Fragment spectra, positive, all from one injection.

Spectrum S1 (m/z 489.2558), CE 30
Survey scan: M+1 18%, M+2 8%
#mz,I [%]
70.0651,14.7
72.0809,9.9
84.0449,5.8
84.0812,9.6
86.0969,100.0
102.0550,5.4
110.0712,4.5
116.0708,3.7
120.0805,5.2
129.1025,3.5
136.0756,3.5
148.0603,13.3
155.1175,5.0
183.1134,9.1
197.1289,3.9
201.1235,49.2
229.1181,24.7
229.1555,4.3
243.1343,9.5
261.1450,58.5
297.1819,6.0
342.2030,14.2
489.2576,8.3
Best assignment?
Ion C21H37N4O9+, likely [M+H]+ of C21H36N4O9; structure open. Likely class: Polypeptides. RT 7.8 min.
Peak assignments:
- 489.2576 precursor
- 342.2030 C16H28N3O5+ (loss of C5H9NO4)
- 297.1819 C15H25N2O4+ (loss of C6H12N2O5)
- 261.1450 C11H21N2O5+
- 243.1343 C11H19N2O4+
- 229.1555 C11H21N2O3+
- 229.1181 C10H17N2O4+
- 201.1235 C9H17N2O3+
- 183.1134 C9H15N2O2+
- 155.1175 C8H15N2O+
- 148.0603 C5H10NO4+
- 120.0805 C8H10N+
- 110.0712 C5H8N3+
- 102.0550 C4H8NO2+
- 86.0969 C5H12N+
- 84.0812 C5H10N+
- 84.0449 C4H6NO+
- 72.0809 C4H10N+
- 70.0651 C4H8N+

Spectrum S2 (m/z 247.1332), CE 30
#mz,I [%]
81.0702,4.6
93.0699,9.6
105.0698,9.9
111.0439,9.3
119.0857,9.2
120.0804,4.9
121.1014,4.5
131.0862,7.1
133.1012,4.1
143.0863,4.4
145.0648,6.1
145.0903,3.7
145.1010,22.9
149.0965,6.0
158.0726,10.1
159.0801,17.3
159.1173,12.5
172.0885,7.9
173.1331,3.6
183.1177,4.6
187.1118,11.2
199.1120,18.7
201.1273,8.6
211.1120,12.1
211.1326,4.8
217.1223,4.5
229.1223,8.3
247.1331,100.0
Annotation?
Precursor ion composition C15H19O3+; no structure assigned. RT 7.8 min.
Peak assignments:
- 247.1331 precursor
- 229.1223 C15H17O2+ (loss of H2O)
- 217.1223 C14H17O2+ (loss of CH2O)
- 211.1120 C15H15O+ (loss of 2 H2O)
- 201.1273 C14H17O+ (loss of CH2O2)
- 199.1120 C14H15O+ (loss of CH4O2)
- 187.1118 C13H15O+ (loss of C2H4O2)
- 183.1177 C14H15+ (loss of CH2O2 + H2O)
- 173.1331 C13H17+ (loss of C2H2O3)
- 172.0885 C12H12O+•
- 159.1173 C12H15+ (loss of C3H4O3)
- 159.0801 C11H11O+ (loss of C4H8O2)
- 158.0726 C11H10O+•
- 149.0965 C10H13O+ (loss of C5H6O2)
- 145.1010 C11H13+ (loss of C4H6O3)
- 145.0648 C10H9O+ (loss of C5H10O2)
- 143.0863 C11H11+ (loss of C4H8O3)
- 133.1012 C10H13+ (loss of C5H6O3)
- 131.0862 C10H11+ (loss of C5H8O3)
- 121.1014 C9H13+ (loss of C6H6O3)
- 119.0857 C9H11+ (loss of C6H8O3)
- 111.0439 C6H7O2+ (loss of C9H12O)
- 105.0698 C8H9+ (loss of C7H10O3)
- 93.0699 C7H9+ (loss of C8H10O3)
- 81.0702 C6H9+ (loss of C9H10O3)

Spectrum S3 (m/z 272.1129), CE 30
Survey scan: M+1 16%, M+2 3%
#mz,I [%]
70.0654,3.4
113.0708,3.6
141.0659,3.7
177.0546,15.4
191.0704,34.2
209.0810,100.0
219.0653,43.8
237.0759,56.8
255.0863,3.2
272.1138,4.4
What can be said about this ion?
The ion is C12H18NO6+. Likely class: Phenylpropanoic acids. RT 7.8 min.
Peak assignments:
- 272.1138 precursor
- 237.0759 C12H13O5+ (loss of H2O + NH3)
- 219.0653 C12H11O4+ (loss of 2 H2O + NH3)
- 209.0810 C11H13O4+ (loss of CH5NO2)
- 191.0704 C11H11O3+ (loss of CH7NO3)
- 177.0546 C10H9O3+ (loss of C2H9NO3)

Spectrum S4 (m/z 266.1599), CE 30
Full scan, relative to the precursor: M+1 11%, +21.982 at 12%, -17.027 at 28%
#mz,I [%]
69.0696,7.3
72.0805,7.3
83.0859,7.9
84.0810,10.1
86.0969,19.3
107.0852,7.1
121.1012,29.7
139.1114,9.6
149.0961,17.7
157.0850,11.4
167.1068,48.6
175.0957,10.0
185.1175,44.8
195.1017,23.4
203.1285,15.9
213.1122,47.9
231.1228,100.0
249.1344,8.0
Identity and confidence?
The ion is C11H24NO6+. RT 7.8 min.
Peak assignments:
- 249.1344 C11H21O6+ (loss of NH3)
- 231.1228 C11H19O5+ (loss of H2O + NH3)
- 213.1122 C11H17O4+ (loss of 2 H2O + NH3)
- 203.1285 C10H19O4+ (loss of CH5NO2)
- 195.1017 C11H15O3+ (loss of H9NO3)
- 185.1175 C10H17O3+ (loss of CH7NO3)
- 175.0957 C8H15O4+ (loss of C3H9NO2)
- 167.1068 C10H15O2+ (loss of CH9NO4)
- 149.0961 C10H13O+ (loss of CH11NO5)
- 139.1114 C9H15O+ (loss of C2H9NO5)
- 121.1012 C9H13+ (loss of C2H11NO6)
- 107.0852 C8H11+ (loss of C3H13NO6)
- 83.0859 C6H11+ (loss of C5H13NO6)
- 69.0696 C5H9+ (loss of C6H15NO6)

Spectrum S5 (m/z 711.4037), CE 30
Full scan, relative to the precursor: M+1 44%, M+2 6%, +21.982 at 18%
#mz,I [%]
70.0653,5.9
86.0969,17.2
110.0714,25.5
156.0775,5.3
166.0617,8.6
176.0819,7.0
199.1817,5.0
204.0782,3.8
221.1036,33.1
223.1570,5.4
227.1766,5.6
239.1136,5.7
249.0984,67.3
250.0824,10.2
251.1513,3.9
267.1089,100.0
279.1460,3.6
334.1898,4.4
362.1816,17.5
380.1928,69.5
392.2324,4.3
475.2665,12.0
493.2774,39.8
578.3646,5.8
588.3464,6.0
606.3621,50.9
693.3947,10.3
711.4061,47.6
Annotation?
Ion C32H55N8O10+, likely [M+H]+ of C32H54N8O10; structure open. Likely class: Polypeptides. RT 7.8 min.
Peak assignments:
- 711.4061 precursor
- 693.3947 C32H53N8O9+ (loss of H2O)
- 606.3621 C29H48N7O7+ (loss of C3H7NO3)
- 578.3646 C27H52N3O10+ (loss of C5H3N5)
- 267.1089 C11H15N4O4+
- 250.0824 C11H12N3O4+
- 249.0984 C11H13N4O3+
- 227.1766 C12H23N2O2+
- 221.1036 C10H13N4O2+
- 176.0819 C9H10N3O+
- 166.0617 C7H8N3O2+
- 156.0775 C6H10N3O2+
- 110.0714 C5H8N3+
- 86.0969 C5H12N+
- 70.0653 C4H8N+

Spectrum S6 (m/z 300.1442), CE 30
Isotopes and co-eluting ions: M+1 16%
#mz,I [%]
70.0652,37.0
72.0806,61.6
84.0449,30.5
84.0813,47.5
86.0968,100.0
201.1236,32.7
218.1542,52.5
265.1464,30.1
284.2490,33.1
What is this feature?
Ion formula probably C14H22NO6+. RT 7.8 min.
Peak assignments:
- 86.0968 C5H12N+
- 84.0813 C5H10N+
- 84.0449 C4H6NO+
- 72.0806 C4H10N+
- 70.0652 C4H8N+

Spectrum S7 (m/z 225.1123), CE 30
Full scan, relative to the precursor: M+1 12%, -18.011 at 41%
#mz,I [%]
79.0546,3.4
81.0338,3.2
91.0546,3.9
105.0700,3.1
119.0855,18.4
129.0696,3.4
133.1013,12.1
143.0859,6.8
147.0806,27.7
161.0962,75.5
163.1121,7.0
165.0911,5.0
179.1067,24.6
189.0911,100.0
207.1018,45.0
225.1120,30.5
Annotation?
The ion is C12H17O4+. RT 7.9 min.
Peak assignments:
- 225.1120 precursor
- 207.1018 C12H15O3+ (loss of H2O)
- 189.0911 C12H13O2+ (loss of 2 H2O)
- 179.1067 C11H15O2+ (loss of CH2O2)
- 165.0911 C10H13O2+ (loss of C2H4O2)
- 163.1121 C11H15O+ (loss of CH2O3)
- 161.0962 C11H13O+ (loss of CH2O2 + H2O)
- 147.0806 C10H11O+ (loss of C2H6O3)
- 143.0859 C11H11+ (loss of CH6O4)
- 133.1013 C10H13+ (loss of C2H4O4)
- 119.0855 C9H11+ (loss of C3H6O4)

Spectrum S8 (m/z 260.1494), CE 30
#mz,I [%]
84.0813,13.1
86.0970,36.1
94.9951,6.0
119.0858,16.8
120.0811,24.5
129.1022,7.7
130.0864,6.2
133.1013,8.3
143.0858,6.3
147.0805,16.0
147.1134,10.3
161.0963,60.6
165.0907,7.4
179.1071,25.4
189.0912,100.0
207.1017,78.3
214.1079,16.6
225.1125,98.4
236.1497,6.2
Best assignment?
The ion is C12H22NO5+. RT 7.9 min.
Peak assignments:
- 225.1125 C12H17O4+ (loss of H2O + NH3)
- 214.1079 C10H16NO4+ (loss of C2H6O)
- 207.1017 C12H15O3+ (loss of 2 H2O + NH3)
- 189.0912 C12H13O2+ (loss of H9NO3)
- 179.1071 C11H15O2+ (loss of CH7NO3)
- 165.0907 C10H13O2+ (loss of C2H9NO3)
- 161.0963 C11H13O+ (loss of CH9NO4)
- 147.0805 C10H11O+ (loss of C2H11NO4)
- 143.0858 C11H11+ (loss of CH11NO5)
- 133.1013 C10H13+ (loss of C2H9NO5)
- 119.0858 C9H11+ (loss of C3H11NO5)

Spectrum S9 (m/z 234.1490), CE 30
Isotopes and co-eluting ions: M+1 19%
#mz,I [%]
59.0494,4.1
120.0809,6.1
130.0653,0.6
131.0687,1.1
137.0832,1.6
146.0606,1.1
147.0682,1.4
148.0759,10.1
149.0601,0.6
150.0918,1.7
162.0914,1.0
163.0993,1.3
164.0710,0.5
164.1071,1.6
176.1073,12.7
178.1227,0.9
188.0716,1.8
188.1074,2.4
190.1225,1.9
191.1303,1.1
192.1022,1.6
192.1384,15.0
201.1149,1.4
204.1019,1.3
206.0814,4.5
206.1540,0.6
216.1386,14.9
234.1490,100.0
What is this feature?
The ion is C14H20NO2+. RT 7.9 min.
Peak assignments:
- 234.1490 precursor
- 216.1386 C14H18NO+ (loss of H2O)
- 206.1540 C13H20NO+ (loss of CO)
- 204.1019 C12H14NO2+ (loss of C2H6)
- 192.1384 C12H18NO+ (loss of C2H2O)
- 192.1022 C11H14NO2+ (loss of C3H6)
- 190.1225 C12H16NO+ (loss of C2H4O)
- 188.1074 C12H14NO+ (loss of C2H6O)
- 178.1227 C11H16NO+ (loss of C3H4O)
- 176.1073 C11H14NO+ (loss of C3H6O)
- 164.1071 C10H14NO+ (loss of C4H6O)
- 162.0914 C10H12NO+ (loss of C4H8O)
- 150.0918 C9H12NO+ (loss of C5H8O)
- 148.0759 C9H10NO+ (loss of C5H10O)
- 146.0606 C9H8NO+ (loss of C5H12O)
- 137.0832 C8H11NO+•
- 120.0809 C8H10N+ (loss of C6H10O2)
- 59.0494 C3H7O+ (loss of C11H13NO)

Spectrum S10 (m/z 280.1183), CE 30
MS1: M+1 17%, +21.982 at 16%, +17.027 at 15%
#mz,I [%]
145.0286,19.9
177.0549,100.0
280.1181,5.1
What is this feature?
The ion is C14H18NO5+. RT 7.9 min.
Peak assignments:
- 280.1181 precursor
- 177.0549 C10H9O3+ (loss of C4H9NO2)
- 145.0286 C9H5O2+ (loss of C5H13NO3)

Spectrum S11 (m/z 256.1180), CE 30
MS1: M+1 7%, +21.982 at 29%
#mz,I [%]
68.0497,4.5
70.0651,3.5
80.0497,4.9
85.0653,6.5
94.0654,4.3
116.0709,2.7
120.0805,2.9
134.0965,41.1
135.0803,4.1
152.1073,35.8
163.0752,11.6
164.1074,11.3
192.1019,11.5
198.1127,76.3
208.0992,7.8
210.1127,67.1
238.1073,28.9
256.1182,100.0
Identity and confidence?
Ion C12H18NO5+, likely [M+H]+ of C12H17NO5; structure open. RT 7.9 min.
Peak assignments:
- 256.1182 precursor
- 238.1073 C12H16NO4+ (loss of H2O)
- 210.1127 C11H16NO3+ (loss of CH2O2)
- 198.1127 C10H16NO3+ (loss of C2H2O2)
- 192.1019 C11H14NO2+ (loss of CH2O2 + H2O)
- 164.1074 C10H14NO+ (loss of C2H4O4)
- 163.0752 C10H11O2+ (loss of C2H7NO3)
- 152.1073 C9H14NO+ (loss of C3H4O4)
- 135.0803 C9H11O+ (loss of C3H7NO4)
- 134.0965 C9H12N+ (loss of C3H6O5)
- 94.0654 C6H8N+ (loss of C6H10O5)
- 85.0653 C5H9O+ (loss of C7H9NO4)
- 80.0497 C5H6N+ (loss of C7H12O5)
- 70.0651 C4H8N+ (loss of C8H10O5)
- 68.0497 C4H6N+ (loss of C8H12O5)

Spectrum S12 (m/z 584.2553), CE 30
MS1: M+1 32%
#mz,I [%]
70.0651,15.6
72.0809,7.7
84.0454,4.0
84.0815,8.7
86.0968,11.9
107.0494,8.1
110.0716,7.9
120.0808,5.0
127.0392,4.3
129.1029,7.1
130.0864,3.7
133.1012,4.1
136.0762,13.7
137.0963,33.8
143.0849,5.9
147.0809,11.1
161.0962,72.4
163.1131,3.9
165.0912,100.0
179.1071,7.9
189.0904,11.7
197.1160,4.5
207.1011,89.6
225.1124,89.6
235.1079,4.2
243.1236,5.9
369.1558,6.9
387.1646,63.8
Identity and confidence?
Ion C24H42NO15+, likely [M+NH4]+ of C24H38O15; structure open. RT 7.9 min.
Peak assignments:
- 387.1646 C18H27O9+ (loss of C6H15NO6)
- 243.1236 C12H19O5+
- 225.1124 C12H17O4+
- 207.1011 C12H15O3+
- 189.0904 C12H13O2+
- 179.1071 C11H15O2+
- 165.0912 C10H13O2+
- 161.0962 C11H13O+
- 147.0809 C10H11O+
- 143.0849 C11H11+
- 137.0963 C9H13O+
- 133.1012 C10H13+
- 127.0392 C6H7O3+
- 107.0494 C7H7O+
Possible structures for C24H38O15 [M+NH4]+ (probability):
- CC(=CC=CCC(C)C(O)CC(=O)O)C(=O)OCC1OC(OC2(CO)OC(CO)C(O)C2O)C(O)C(O)C1O 0.14
- none of these 0.86

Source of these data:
Acquired on: Thermo Q Exactive Orbitrap
Study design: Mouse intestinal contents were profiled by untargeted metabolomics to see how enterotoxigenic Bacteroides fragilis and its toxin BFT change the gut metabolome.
Run type: pooled QC
Run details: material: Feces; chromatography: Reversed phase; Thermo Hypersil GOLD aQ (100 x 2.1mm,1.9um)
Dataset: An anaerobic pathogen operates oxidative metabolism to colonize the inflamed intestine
